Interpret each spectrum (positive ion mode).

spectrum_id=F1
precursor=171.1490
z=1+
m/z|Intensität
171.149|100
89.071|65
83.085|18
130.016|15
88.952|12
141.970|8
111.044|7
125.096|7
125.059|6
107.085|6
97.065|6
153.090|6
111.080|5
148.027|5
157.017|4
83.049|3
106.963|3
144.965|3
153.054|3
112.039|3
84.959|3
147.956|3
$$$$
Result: Ion C9H19N2O+, likely [M+H]+ of C9H18N2O; structure open. Elutes at 49 s.
Peak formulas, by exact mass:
- 171.149 = C9H19N2O+ (precursor)
- 125.096 = C8H13O+ loss of CH6N2
- 111.080 = C7H11O+ loss of C2H8N2
- 107.085 = C8H11+ loss of CH8N2O
- 97.065 = C6H9O+ loss of C3H10N2
- 89.071 = C3H9N2O+ loss of C6H10
- 83.085 = C6H11+ loss of C3H8N2O
- 83.049 = C5H7O+ loss of C4H12N2

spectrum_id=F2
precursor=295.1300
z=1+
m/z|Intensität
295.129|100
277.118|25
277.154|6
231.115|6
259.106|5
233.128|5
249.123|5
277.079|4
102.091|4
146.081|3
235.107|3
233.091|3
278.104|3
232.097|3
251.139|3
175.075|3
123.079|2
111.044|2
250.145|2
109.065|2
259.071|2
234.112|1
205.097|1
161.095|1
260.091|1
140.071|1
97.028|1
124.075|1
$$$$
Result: The ion is C14H19N2O5+. Elutes at 61 s.
Peak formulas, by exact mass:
- 295.129 = C14H19N2O5+ (precursor)
- 277.118 = C14H17N2O4+ loss of H2O
- 260.091 = C14H14NO4+ loss of H2O + NH3
- 259.106 = C14H15N2O3+ loss of 2 H2O
- 251.139 = C13H19N2O3+ loss of CO2
- 249.123 = C13H17N2O3+ loss of CH2O2
- 235.107 = C12H15N2O3+ loss of C2H4O2
- 234.112 = C13H16NO3+ loss of CH3NO2
- 233.128 = C13H17N2O2+ loss of CH2O3
- 233.091 = C12H13N2O3+ loss of C2H6O2
- 232.097 = C13H14NO3+ loss of CH5NO2
- 205.097 = C11H13N2O2+ loss of C3H6O3
- 175.075 = C11H11O2+
- 161.095 = C11H13O+
- 146.081 = C6H12NO3+
- 140.071 = C7H10NO2+
- 124.075 = C7H10NO+
- 123.079 = C8H11O+
- 111.044 = C6H7O2+
- 109.065 = C7H9O+
- 102.091 = C5H12NO+
- 97.028 = C5H5O2+

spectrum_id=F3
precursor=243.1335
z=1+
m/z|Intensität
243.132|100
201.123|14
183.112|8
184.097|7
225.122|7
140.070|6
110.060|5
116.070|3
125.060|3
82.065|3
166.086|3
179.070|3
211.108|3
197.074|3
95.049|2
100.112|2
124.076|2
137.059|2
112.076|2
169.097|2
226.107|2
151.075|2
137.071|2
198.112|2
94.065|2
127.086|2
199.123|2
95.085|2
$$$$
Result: Unknown. Elutes at 64 s.

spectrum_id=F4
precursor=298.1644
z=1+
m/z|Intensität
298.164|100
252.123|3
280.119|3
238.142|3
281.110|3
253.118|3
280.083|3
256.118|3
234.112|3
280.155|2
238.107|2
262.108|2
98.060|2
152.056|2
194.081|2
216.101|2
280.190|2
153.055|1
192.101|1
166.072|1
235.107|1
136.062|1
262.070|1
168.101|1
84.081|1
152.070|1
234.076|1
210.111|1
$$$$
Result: The ion is C15H24NO5+. Elutes at 56 s.
Peak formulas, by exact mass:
- 298.164 = C15H24NO5+ (precursor)
- 280.155 = C15H22NO4+ loss of H2O
- 256.118 = C12H18NO5+ loss of C3H6
- 252.123 = C13H18NO4+ loss of C2H6O
- 238.142 = C13H20NO3+ loss of C2H4O2
- 238.107 = C12H16NO4+ loss of C3H8O
- 234.112 = C13H16NO3+ loss of C2H8O2
- 216.101 = C13H14NO2+ loss of C2H10O3
- 194.081 = C10H12NO3+
- 168.101 = C9H14NO2+
- 153.055 = C8H9O3+
- 152.070 = C8H10NO2+
- 98.060 = C5H8NO+
- 84.081 = C5H10N+

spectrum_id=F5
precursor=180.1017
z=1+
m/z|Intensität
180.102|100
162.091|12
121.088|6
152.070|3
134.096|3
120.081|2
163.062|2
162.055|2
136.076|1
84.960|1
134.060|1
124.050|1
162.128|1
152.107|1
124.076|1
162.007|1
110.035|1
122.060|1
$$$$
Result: Ion C10H14NO2+, likely [M+H]+ of C10H13NO2; structure open. Elutes at 54 s.
Ranked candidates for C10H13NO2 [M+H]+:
- fusaric acid, CCCCc1ccc(C(=O)O)nc1, p=0.10
- 3-(5-ethyl-2-pyridinyl)propanoic acid, CCc1ccc(CCC(=O)O)nc1, p=0.04
- other, p=0.86
Peak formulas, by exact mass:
- 180.102 = C10H14NO2+ (precursor)
- 162.091 = C10H12NO+ loss of H2O
- 152.107 = C9H14NO+ loss of CO
- 152.070 = C8H10NO2+ loss of C2H4
- 136.076 = C8H10NO+ loss of C2H4O
- 134.096 = C9H12N+ loss of CH2O2
- 134.060 = C8H8NO+ loss of C2H6O
- 124.076 = C7H10NO+ loss of C3H4O
- 122.060 = C7H8NO+ loss of C3H6O
- 120.081 = C8H10N+ loss of C2H4O2

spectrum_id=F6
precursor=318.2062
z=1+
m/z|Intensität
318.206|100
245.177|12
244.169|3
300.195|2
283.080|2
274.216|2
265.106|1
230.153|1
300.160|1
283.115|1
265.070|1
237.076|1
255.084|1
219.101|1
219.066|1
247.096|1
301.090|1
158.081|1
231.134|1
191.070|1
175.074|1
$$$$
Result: The ion is C19H28NO3+. Elutes at 42 s.
Peak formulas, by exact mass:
- 318.206 = C19H28NO3+ (precursor)
- 300.195 = C19H26NO2+ loss of H2O
- 274.216 = C18H28NO+ loss of CO2
- 245.177 = C16H23NO+•
- 244.169 = C16H22NO+ loss of C3H6O2
- 230.153 = C15H20NO+ loss of C4H8O2
- 219.101 = C13H15O3+ loss of C6H13N
- 191.070 = C11H11O3+
- 175.074 = C11H11O2+
- 158.081 = C7H12NO3+

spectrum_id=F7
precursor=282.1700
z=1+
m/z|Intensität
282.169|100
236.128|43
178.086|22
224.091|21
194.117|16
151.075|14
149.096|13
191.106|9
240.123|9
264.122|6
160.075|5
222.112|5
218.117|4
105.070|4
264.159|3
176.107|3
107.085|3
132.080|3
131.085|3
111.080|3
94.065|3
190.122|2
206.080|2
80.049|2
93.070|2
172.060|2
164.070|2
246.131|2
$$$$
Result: The ion is C15H24NO4+. Elutes at 38 s.
Peak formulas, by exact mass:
- 282.169 = C15H24NO4+ (precursor)
- 264.159 = C15H22NO3+ loss of H2O
- 240.123 = C12H18NO4+ loss of C3H6
- 236.128 = C13H18NO3+ loss of C2H6O
- 224.091 = C11H14NO4+ loss of C4H10
- 222.112 = C12H16NO3+ loss of C3H8O
- 218.117 = C13H16NO2+ loss of C2H8O2
- 194.117 = C11H16NO2+ loss of C4H8O2
- 191.106 = C12H15O2+ loss of C3H9NO2
- 190.122 = C12H16NO+ loss of C3H8O3
- 178.086 = C10H12NO2+
- 176.107 = C11H14NO+
- 172.060 = C7H10NO4+
- 164.070 = C9H10NO2+
- 151.075 = C9H11O2+
- 149.096 = C10H13O+
- 132.080 = C9H10N+
- 131.085 = C10H11+
- 111.080 = C7H11O+
- 107.085 = C8H11+
- 105.070 = C8H9+
- 94.065 = C6H8N+
- 93.070 = C7H9+
- 80.049 = C5H6N+

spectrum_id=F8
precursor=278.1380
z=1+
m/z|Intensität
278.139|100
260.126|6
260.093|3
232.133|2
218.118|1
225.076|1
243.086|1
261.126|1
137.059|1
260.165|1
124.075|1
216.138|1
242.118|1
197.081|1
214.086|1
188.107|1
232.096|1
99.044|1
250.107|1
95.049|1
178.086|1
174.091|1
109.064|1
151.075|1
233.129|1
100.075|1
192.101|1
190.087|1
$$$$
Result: The ion is C15H20NO4+. Elutes at 64 s.
Peak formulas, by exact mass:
- 278.139 = C15H20NO4+ (precursor)
- 260.126 = C15H18NO3+ loss of H2O
- 250.107 = C13H16NO4+ loss of C2H4
- 242.118 = C15H16NO2+ loss of 2 H2O
- 232.133 = C14H18NO2+ loss of CH2O2
- 232.096 = C13H14NO3+ loss of C2H6O
- 218.118 = C13H16NO2+ loss of C2H4O2
- 216.138 = C14H18NO+ loss of CH2O3
- 214.086 = C13H12NO2+ loss of C2H8O2
- 197.081 = C10H13O4+ loss of C5H7N
- 192.101 = C11H14NO2+ loss of C4H6O2
- 190.087 = C11H12NO2+ loss of C4H8O2
- 188.107 = C12H14NO+ loss of C3H6O3
- 178.086 = C10H12NO2+
- 174.091 = C11H12NO+
- 151.075 = C9H11O2+
- 137.059 = C8H9O2+
- 124.075 = C7H10NO+
- 109.064 = C7H9O+
- 100.075 = C5H10NO+
- 99.044 = C5H7O2+
- 95.049 = C6H7O+
